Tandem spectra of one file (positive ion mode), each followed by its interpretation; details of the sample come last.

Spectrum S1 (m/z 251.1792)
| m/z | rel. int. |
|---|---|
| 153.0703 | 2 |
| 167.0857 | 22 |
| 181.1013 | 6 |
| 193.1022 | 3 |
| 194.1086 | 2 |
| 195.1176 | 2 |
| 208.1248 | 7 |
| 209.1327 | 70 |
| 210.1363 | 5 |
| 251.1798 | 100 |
The ion is C19H23+. Confidence 1.00. It comes off at 4.1 min.
Peak assignments: m/z 167.0857 C13H11+; m/z 181.1013 C14H13+; m/z 193.1022 C15H13+; m/z 209.1327 C16H17+; m/z 251.1798 C19H23+ precursor

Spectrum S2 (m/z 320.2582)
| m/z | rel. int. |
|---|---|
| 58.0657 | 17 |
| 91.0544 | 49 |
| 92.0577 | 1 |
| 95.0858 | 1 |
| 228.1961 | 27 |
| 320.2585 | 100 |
C20H34NO2+; most likely C20H34NO2 as [M]+. No structure assigned. Confidence 0.94. It comes off at 4.1 min.
Chance of each structure for C20H34NO2 [M]+: C[N+](C)(CCCCCCCCCCC(=O)O)Cc1ccccc1 (in silico) (0.17); something else (0.83)
Peak assignments: m/z 58.0657 C3H8N+; m/z 91.0544 C7H7+; m/z 228.1961 C13H26NO2+; m/z 320.2585 C20H34NO2+ precursor

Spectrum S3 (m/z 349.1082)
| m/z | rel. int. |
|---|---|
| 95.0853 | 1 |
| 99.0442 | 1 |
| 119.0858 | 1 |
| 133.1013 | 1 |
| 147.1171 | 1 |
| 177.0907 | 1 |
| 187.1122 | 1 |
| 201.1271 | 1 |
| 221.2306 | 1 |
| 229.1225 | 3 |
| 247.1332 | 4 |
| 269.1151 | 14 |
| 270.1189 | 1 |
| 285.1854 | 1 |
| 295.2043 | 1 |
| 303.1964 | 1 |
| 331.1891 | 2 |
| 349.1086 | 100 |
C16H22NaO5S+; most likely C16H22O5S as [M+Na]+. No structure assigned. Confidence 0.96. It comes off at 4.1 min.
Peak assignments: m/z 95.0853 C7H11+; m/z 99.0442 C5H7O2+; m/z 133.1013 C10H13+; m/z 147.1171 C11H15+; m/z 177.0907 C11H13O2+; m/z 187.1122 C13H15O+; m/z 201.1271 C14H17O+; m/z 247.1332 C15H19O3+; m/z 269.1151 C15H18NaO3+; m/z 349.1086 C16H22NaO5S+ precursor

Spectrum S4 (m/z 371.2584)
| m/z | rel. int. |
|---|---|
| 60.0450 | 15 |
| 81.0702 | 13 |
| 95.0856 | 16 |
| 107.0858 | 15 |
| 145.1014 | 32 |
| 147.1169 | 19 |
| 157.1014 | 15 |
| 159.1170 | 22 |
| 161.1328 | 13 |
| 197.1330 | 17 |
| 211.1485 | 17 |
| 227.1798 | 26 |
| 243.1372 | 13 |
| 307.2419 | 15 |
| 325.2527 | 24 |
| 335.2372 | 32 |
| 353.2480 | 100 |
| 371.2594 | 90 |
The ion is C24H35O3+. Confidence 1.00. It comes off at 4.1 min.
Peak assignments: m/z 81.0702 C6H9+; m/z 95.0856 C7H11+; m/z 107.0858 C8H11+; m/z 145.1014 C11H13+; m/z 147.1169 C11H15+; m/z 157.1014 C12H13+; m/z 159.1170 C12H15+; m/z 161.1328 C12H17+; m/z 197.1330 C15H17+; m/z 211.1485 C16H19+; m/z 227.1798 C17H23+; m/z 243.1372 C16H19O2+; m/z 307.2419 C23H31+; m/z 325.2527 C23H33O+; m/z 335.2372 C24H31O+; m/z 353.2480 C24H33O2+; m/z 371.2594 C24H35O3+ precursor

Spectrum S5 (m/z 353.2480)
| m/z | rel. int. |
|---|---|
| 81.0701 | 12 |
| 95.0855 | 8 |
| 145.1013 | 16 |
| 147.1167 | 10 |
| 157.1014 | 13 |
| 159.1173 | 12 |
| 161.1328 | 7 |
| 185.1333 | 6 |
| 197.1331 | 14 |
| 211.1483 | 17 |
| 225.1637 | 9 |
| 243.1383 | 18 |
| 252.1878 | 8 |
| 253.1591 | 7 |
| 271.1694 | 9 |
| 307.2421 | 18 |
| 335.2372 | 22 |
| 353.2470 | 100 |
The ion is C24H33O2+. Likely class: Steroids and steroid derivatives. Possibly formed in the source. Confidence 1.00. It comes off at 4.2 min.
Peak assignments: m/z 81.0701 C6H9+; m/z 95.0855 C7H11+; m/z 145.1013 C11H13+; m/z 147.1167 C11H15+; m/z 157.1014 C12H13+; m/z 159.1173 C12H15+; m/z 161.1328 C12H17+; m/z 185.1333 C14H17+; m/z 197.1331 C15H17+; m/z 211.1483 C16H19+; m/z 225.1637 C17H21+; m/z 243.1383 C16H19O2+; m/z 252.1878 C19H24+•; m/z 253.1591 C18H21O+; m/z 271.1694 C18H23O2+; m/z 307.2421 C23H31+; m/z 335.2372 C24H31O+; m/z 353.2470 C24H33O2+ precursor

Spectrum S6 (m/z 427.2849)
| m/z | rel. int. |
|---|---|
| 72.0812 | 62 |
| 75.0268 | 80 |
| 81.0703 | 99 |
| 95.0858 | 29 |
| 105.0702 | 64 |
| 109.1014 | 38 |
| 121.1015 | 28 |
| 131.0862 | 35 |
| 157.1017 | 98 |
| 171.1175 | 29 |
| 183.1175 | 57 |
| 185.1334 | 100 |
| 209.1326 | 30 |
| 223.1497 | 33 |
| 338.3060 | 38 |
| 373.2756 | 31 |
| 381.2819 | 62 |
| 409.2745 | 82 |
The ion is C27H39O4+. Confidence 0.98. It comes off at 4.2 min.
Peak assignments: m/z 81.0703 C6H9+; m/z 95.0858 C7H11+; m/z 105.0702 C8H9+; m/z 109.1014 C8H13+; m/z 121.1015 C9H13+; m/z 131.0862 C10H11+; m/z 157.1017 C12H13+; m/z 171.1175 C13H15+; m/z 183.1175 C14H15+; m/z 185.1334 C14H17+; m/z 209.1326 C16H17+; m/z 373.2756 C24H37O3+; m/z 409.2745 C27H37O3+

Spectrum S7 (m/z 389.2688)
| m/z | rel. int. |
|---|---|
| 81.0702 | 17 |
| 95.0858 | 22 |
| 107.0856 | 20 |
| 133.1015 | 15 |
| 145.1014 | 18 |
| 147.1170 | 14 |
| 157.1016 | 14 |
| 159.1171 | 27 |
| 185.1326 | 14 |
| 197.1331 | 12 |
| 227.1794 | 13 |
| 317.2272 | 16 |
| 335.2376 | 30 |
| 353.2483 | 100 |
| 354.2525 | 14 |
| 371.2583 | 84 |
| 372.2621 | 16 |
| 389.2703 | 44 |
The ion is C24H37O4+. Confidence 1.00. It comes off at 4.2 min.
Peak assignments: m/z 81.0702 C6H9+; m/z 95.0858 C7H11+; m/z 107.0856 C8H11+; m/z 133.1015 C10H13+; m/z 145.1014 C11H13+; m/z 147.1170 C11H15+; m/z 157.1016 C12H13+; m/z 159.1171 C12H15+; m/z 185.1326 C14H17+; m/z 197.1331 C15H17+; m/z 227.1794 C17H23+; m/z 317.2272 C24H29+; m/z 335.2376 C24H31O+; m/z 353.2483 C24H33O2+; m/z 371.2583 C24H35O3+; m/z 389.2703 C24H37O4+ precursor

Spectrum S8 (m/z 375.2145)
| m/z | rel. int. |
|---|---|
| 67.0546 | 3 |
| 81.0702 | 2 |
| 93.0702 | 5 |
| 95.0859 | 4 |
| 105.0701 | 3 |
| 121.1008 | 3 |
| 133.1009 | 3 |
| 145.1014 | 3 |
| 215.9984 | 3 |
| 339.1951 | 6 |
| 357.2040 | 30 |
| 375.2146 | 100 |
C20H32NaO5+; most likely C20H32O5 as [M+Na]+. No structure assigned. Confidence 0.93. It comes off at 4.2 min.
Chance of each structure for C20H32O5 [M+Na]+: PGI2, CCCCCC(O)C=CC1C(O)CC2OC(=CCCCC(=O)O)CC21 (0.25); 15-keto Prostaglandin E1, CCCCCC(=O)C=CC1C(O)CC(=O)C1CCCCCCC(=O)O (0.21); Prostaglandin H2, CCCCCC(O)C=CC1C2CC(OO2)C1CC=CCCCC(=O)O (0.04); something else (0.50)
Peak assignments: m/z 67.0546 C5H7+; m/z 81.0702 C6H9+; m/z 93.0702 C7H9+; m/z 95.0859 C7H11+; m/z 105.0701 C8H9+; m/z 121.1008 C9H13+; m/z 133.1009 C10H13+; m/z 145.1014 C11H13+; m/z 357.2040 C20H30NaO4+; m/z 375.2146 C20H32NaO5+ precursor

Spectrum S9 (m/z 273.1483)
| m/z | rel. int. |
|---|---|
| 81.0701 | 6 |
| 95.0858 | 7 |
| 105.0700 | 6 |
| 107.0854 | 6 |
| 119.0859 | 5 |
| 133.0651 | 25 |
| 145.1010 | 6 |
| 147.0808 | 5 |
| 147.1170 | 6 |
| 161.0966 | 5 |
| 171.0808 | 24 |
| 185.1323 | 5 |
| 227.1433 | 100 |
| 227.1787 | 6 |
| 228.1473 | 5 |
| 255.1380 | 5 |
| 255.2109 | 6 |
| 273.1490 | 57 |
C17H21O3+; most likely C17H20O3 as [M+H]+. No structure assigned. Confidence 0.84. It comes off at 4.2 min.
Chance of each structure for C17H20O3 [M+H]+: CC1(C(=O)O)CCCC2(C)c3ccccc3C(=O)CC12 (0.12); CC12CCC3c4ccc(O)cc4CCC3C1COC2=O (0.11); something else (0.77)
Peak assignments: m/z 81.0701 C6H9+; m/z 95.0858 C7H11+; m/z 105.0700 C8H9+; m/z 107.0854 C8H11+; m/z 119.0859 C9H11+; m/z 133.0651 C9H9O+; m/z 145.1010 C11H13+; m/z 147.0808 C10H11O+; m/z 147.1170 C11H15+; m/z 161.0966 C11H13O+; m/z 171.0808 C12H11O+; m/z 185.1323 C14H17+; m/z 227.1433 C16H19O+; m/z 255.1380 C17H19O2+; m/z 273.1490 C17H21O3+ precursor

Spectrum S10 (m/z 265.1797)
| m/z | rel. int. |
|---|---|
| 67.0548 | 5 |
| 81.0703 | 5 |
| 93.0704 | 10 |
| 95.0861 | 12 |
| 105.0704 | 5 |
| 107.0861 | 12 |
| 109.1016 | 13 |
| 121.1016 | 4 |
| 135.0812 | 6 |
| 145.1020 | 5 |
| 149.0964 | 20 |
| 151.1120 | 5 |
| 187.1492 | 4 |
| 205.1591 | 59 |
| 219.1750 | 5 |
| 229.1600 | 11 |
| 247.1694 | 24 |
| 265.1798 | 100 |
The ion is C16H25O3+. Confidence 1.00. It comes off at 4.2 min.
Peak assignments: m/z 67.0548 C5H7+; m/z 81.0703 C6H9+; m/z 93.0704 C7H9+; m/z 95.0861 C7H11+; m/z 105.0704 C8H9+; m/z 107.0861 C8H11+; m/z 109.1016 C8H13+; m/z 121.1016 C9H13+; m/z 135.0812 C9H11O+; m/z 145.1020 C11H13+; m/z 149.0964 C10H13O+; m/z 151.1120 C10H15O+; m/z 187.1492 C14H19+; m/z 205.1591 C14H21O+; m/z 219.1750 C15H23O+; m/z 229.1600 C16H21O+; m/z 247.1694 C16H23O2+; m/z 265.1798 C16H25O3+ precursor

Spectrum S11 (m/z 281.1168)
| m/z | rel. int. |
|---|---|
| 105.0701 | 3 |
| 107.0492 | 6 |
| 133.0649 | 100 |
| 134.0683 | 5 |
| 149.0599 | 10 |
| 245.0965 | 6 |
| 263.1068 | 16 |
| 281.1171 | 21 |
The ion is C18H17O3+. Likely class: Furanoid lignans. Confidence 0.98. It comes off at 4.2 min.
Chance of each structure for C18H18O4 [M+H-H2O]+: Enterolactone, O=C1OCC(Cc2cccc(O)c2)C1Cc1cccc(O)c1 (0.30); something else (0.70)
Peak assignments: m/z 107.0492 C7H7O+; m/z 133.0649 C9H9O+; m/z 149.0599 C9H9O2+; m/z 245.0965 C18H13O+; m/z 263.1068 C18H15O2+; m/z 281.1171 C18H17O3+ precursor

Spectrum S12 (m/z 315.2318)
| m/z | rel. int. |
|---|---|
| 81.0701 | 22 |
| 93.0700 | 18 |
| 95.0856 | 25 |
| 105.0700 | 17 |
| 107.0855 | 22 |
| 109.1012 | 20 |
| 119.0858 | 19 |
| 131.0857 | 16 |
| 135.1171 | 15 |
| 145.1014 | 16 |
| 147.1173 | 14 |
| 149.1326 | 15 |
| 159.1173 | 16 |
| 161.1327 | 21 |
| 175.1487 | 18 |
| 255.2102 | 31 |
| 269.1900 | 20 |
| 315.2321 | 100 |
The ion is C21H31O2+. Confidence 1.00. It comes off at 4.2 min.
Peak assignments: m/z 81.0701 C6H9+; m/z 93.0700 C7H9+; m/z 95.0856 C7H11+; m/z 105.0700 C8H9+; m/z 107.0855 C8H11+; m/z 109.1012 C8H13+; m/z 119.0858 C9H11+; m/z 131.0857 C10H11+; m/z 135.1171 C10H15+; m/z 145.1014 C11H13+; m/z 147.1173 C11H15+; m/z 149.1326 C11H17+; m/z 159.1173 C12H15+; m/z 161.1327 C12H17+; m/z 175.1487 C13H19+; m/z 255.2102 C19H27+; m/z 269.1900 C19H25O+; m/z 315.2321 C21H31O2+ precursor

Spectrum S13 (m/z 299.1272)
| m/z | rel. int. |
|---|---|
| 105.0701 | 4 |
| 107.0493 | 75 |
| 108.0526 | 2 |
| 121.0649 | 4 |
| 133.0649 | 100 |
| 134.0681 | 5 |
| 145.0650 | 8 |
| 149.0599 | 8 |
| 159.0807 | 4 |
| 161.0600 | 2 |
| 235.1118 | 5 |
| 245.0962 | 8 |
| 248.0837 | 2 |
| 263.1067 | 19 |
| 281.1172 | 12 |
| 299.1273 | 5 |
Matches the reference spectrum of Enterolactone. Formula C18H18O4, ion [M+H]+, structure O=C1OCC(Cc2cccc(O)c2)C1Cc1cccc(O)c1. Regioisomers cannot be ruled out by MS2. Belongs to Furanoid lignans. It comes off at 4.3 min.
Peak assignments: m/z 105.0701 C8H9+; m/z 107.0493 C7H7O+ (*Cc1cccc(O)c1); m/z 121.0649 C8H9O+; m/z 133.0649 C9H9O+; m/z 145.0650 C10H9O+; m/z 149.0599 C9H9O2+; m/z 159.0807 C11H11O+; m/z 161.0600 C10H9O2+; m/z 235.1118 C17H15O+; m/z 245.0962 C18H13O+; m/z 263.1067 C18H15O2+; m/z 281.1172 C18H17O3+; m/z 299.1273 C18H19O4+ precursor

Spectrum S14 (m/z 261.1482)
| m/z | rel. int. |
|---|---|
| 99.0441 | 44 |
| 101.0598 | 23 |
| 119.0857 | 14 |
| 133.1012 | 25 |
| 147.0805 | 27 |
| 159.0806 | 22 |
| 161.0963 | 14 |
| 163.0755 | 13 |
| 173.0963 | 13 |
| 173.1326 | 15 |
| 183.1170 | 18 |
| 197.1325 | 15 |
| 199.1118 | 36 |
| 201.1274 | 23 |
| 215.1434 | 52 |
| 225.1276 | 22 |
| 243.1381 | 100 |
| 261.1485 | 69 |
C16H21O3+; most likely C16H20O3 as [M+H]+. No structure assigned. Confidence 0.81. It comes off at 4.3 min.
Chance of each structure: CC(O)C=CC1C=CC(=O)C1=CCCCCCC(=O)O as [M+H-H2O]+ (0.05); CC=CCC1C=CC(=O)C1=CCC1CCCC(=O)O1 as [M+H]+ (0.05); something else (0.90)
Peak assignments: m/z 99.0441 C5H7O2+; m/z 101.0598 C5H9O2+; m/z 119.0857 C9H11+; m/z 133.1012 C10H13+; m/z 147.0805 C10H11O+; m/z 159.0806 C11H11O+; m/z 161.0963 C11H13O+; m/z 163.0755 C10H11O2+; m/z 173.0963 C12H13O+; m/z 173.1326 C13H17+; m/z 183.1170 C14H15+; m/z 197.1325 C15H17+; m/z 199.1118 C14H15O+; m/z 201.1274 C14H17O+; m/z 215.1434 C15H19O+; m/z 225.1276 C16H17O+; m/z 243.1381 C16H19O2+; m/z 261.1485 C16H21O3+ precursor

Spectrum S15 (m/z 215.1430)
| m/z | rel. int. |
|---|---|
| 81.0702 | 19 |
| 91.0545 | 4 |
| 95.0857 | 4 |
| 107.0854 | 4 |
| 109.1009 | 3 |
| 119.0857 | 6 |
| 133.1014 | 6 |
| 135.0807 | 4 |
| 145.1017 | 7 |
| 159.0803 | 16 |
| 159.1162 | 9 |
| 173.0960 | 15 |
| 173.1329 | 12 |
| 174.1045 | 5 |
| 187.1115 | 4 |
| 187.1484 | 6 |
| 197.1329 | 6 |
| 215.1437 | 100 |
The ion is C15H19O+. Confidence 1.00. It comes off at 4.3 min.
Peak assignments: m/z 81.0702 C6H9+; m/z 91.0545 C7H7+; m/z 95.0857 C7H11+; m/z 107.0854 C8H11+; m/z 109.1009 C8H13+; m/z 119.0857 C9H11+; m/z 133.1014 C10H13+; m/z 135.0807 C9H11O+; m/z 145.1017 C11H13+; m/z 159.0803 C11H11O+; m/z 159.1162 C12H15+; m/z 173.0960 C12H13O+; m/z 173.1329 C13H17+; m/z 174.1045 C12H14O+•; m/z 187.1115 C13H15O+; m/z 187.1484 C14H19+; m/z 197.1329 C15H17+; m/z 215.1437 C15H19O+ precursor

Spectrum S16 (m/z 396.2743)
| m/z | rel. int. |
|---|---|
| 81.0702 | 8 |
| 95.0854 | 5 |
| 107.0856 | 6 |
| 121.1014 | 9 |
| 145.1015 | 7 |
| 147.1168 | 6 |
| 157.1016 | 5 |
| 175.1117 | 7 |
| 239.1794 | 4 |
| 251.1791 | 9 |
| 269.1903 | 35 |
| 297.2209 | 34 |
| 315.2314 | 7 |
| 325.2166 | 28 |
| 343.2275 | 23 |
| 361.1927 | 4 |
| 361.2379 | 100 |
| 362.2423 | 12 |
C22H38NO5+; most likely C22H34O5 as [M+NH4]+. No structure assigned. Confidence 0.98. It comes off at 4.3 min.
Peak assignments: m/z 81.0702 C6H9+; m/z 95.0854 C7H11+; m/z 107.0856 C8H11+; m/z 121.1014 C9H13+; m/z 145.1015 C11H13+; m/z 147.1168 C11H15+; m/z 157.1016 C12H13+; m/z 175.1117 C12H15O+; m/z 251.1791 C19H23+; m/z 269.1903 C19H25O+; m/z 297.2209 C21H29O+; m/z 315.2314 C21H31O2+; m/z 325.2166 C22H29O2+; m/z 343.2275 C22H31O3+; m/z 361.2379 C22H33O4+

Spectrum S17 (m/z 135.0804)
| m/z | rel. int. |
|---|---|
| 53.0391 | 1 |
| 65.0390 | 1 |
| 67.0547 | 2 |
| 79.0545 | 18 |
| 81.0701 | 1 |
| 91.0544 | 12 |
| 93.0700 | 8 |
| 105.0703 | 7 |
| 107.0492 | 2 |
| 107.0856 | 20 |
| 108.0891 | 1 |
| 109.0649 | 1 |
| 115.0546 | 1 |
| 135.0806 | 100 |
The ion is C9H11O+. Confidence 1.00. It comes off at 4.3 min.
Peak assignments: m/z 67.0547 C5H7+; m/z 79.0545 C6H7+; m/z 91.0544 C7H7+; m/z 93.0700 C7H9+; m/z 105.0703 C8H9+; m/z 107.0492 C7H7O+; m/z 107.0856 C8H11+; m/z 109.0649 C7H9O+; m/z 135.0806 C9H11O+ precursor

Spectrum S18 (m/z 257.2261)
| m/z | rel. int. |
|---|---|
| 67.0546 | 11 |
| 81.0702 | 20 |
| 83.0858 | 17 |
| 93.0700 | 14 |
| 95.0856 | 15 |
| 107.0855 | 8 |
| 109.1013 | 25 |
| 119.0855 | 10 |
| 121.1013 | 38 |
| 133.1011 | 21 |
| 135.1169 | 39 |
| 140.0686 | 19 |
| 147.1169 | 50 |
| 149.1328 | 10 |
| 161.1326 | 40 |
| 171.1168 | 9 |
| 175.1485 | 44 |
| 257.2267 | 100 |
The ion is C19H29+. Likely class: Steroids and steroid derivatives. Confidence 1.00. It comes off at 4.3 min.
Chance of each structure: Androstane-3,17-diol, CC12CCC3C(CCC4CC(O)CCC43C)C1CCC2O as [M+H-2H2O]+ (0.08); CC12CCCC1C1CC=C3CC(O)CCC3(C)C1CC2 as [M+H-H2O]+ (0.08); CC12CCCC=C1CCC1C2CCC2(C)C(O)CCC12 as [M+H-H2O]+ (0.08); something else (0.76)
Peak assignments: m/z 67.0546 C5H7+; m/z 81.0702 C6H9+; m/z 83.0858 C6H11+; m/z 93.0700 C7H9+; m/z 95.0856 C7H11+; m/z 107.0855 C8H11+; m/z 109.1013 C8H13+; m/z 119.0855 C9H11+; m/z 121.1013 C9H13+; m/z 133.1011 C10H13+; m/z 135.1169 C10H15+; m/z 147.1169 C11H15+; m/z 149.1328 C11H17+; m/z 161.1326 C12H17+; m/z 171.1168 C13H15+; m/z 175.1485 C13H19+; m/z 257.2267 C19H29+ precursor

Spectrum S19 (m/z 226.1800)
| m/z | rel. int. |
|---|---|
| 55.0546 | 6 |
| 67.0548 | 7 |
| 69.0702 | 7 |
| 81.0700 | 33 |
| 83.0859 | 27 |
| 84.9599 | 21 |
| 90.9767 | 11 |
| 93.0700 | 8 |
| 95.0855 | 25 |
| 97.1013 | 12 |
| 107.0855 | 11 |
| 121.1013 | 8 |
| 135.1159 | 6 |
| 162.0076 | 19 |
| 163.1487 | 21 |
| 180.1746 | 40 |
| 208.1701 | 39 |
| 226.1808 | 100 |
The ion is C13H24NO2+. Confidence 1.00. It comes off at 4.3 min.
Peak assignments: m/z 55.0546 C4H7+; m/z 67.0548 C5H7+; m/z 69.0702 C5H9+; m/z 81.0700 C6H9+; m/z 83.0859 C6H11+; m/z 93.0700 C7H9+; m/z 95.0855 C7H11+; m/z 97.1013 C7H13+; m/z 107.0855 C8H11+; m/z 121.1013 C9H13+; m/z 163.1487 C12H19+; m/z 180.1746 C12H22N+; m/z 208.1701 C13H22NO+; m/z 226.1808 C13H24NO2+ precursor

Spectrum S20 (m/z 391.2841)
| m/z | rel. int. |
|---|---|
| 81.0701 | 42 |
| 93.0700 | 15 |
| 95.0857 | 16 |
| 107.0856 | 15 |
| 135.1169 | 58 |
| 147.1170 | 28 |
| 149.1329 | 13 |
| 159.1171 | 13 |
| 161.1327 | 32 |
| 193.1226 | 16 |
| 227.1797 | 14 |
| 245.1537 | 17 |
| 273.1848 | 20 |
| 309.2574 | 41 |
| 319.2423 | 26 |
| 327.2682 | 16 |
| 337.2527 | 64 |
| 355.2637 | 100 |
C24H39O4+; most likely C24H38O4 as [M+H]+. No structure assigned. Likely class: Steroids and steroid derivatives. Confidence 0.77. It comes off at 4.4 min.
Chance of each structure for C24H38O4 [M+H]+: 3beta,6beta-Dihydroxychol-4-en-24-oic Acid, CC(CCC(=O)O)C1CCC2C3CC(O)C4=CC(O)CCC4(C)C3CCC12C (0.06); 3beta,7beta-Dihydroxychol-5-en-24-oic Acid, CC(CCC(=O)O)C1CCC2C3C(O)C=C4CC(O)CCC4(C)C3CCC12C (0.06); something else (0.88)
Peak assignments: m/z 81.0701 C6H9+; m/z 93.0700 C7H9+; m/z 95.0857 C7H11+; m/z 107.0856 C8H11+; m/z 135.1169 C10H15+; m/z 147.1170 C11H15+; m/z 149.1329 C11H17+; m/z 159.1171 C12H15+; m/z 161.1327 C12H17+; m/z 193.1226 C12H17O2+; m/z 227.1797 C17H23+; m/z 245.1537 C16H21O2+; m/z 273.1848 C18H25O2+; m/z 309.2574 C23H33+; m/z 319.2423 C24H31+; m/z 327.2682 C23H35O+; m/z 337.2527 C24H33O+; m/z 355.2637 C24H35O2+

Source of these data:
Sample origin: Rattus norvegicus
Instrument: Q Exactive
Preparation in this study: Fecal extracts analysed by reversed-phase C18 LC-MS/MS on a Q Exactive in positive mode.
Setting: normal light-dark cycle
Material: feces
Treatment: control diet
Project: ONR Primary - Rat - fecal
